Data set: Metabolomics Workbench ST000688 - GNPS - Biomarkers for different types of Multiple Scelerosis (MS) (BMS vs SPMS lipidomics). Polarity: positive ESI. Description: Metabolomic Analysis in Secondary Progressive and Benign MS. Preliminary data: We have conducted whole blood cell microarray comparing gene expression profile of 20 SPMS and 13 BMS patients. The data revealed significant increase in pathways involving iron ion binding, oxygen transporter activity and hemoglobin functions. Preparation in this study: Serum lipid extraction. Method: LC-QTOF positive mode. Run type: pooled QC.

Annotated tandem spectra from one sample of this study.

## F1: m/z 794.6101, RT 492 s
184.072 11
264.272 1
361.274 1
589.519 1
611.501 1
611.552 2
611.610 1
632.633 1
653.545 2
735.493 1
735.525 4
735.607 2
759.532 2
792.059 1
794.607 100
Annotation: [M+H]+ of PC O-38:5, C46H84NO7P.
Fragment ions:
  794.607 precursor
  735.525 C43H76O7P+ (loss of C3H9N)
  632.633 C42H82NO2+
  611.610 C43H79O+
  589.519 C38H69O4+
  361.274 C23H37O3+
  184.072 C5H15NO4P+

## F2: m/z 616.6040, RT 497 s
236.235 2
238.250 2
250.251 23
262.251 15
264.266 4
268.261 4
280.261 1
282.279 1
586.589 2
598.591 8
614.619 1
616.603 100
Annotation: Composition C41H78NO2+; not identified further. Class: Fatty Acyls.
Fragment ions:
  616.603 precursor
  598.591 C41H76NO+ (loss of H2O)
  586.589 C40H76NO+ (loss of CH2O)
  282.279 C18H36NO+
  280.261 C18H34NO+
  264.266 C18H34N+
  262.251 C18H32N+
  250.251 C17H32N+
  236.235 C16H30N+

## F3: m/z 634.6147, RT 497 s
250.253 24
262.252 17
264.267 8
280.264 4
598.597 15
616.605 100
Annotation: C41H80NO3+; most likely C41H79NO3 as [M+H]+. No structure assigned.
Fragment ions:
  616.605 C41H78NO2+ (loss of H2O)
  280.264 C18H34NO+
  264.267 C18H34N+
  262.252 C18H32N+
  250.253 C17H32N+
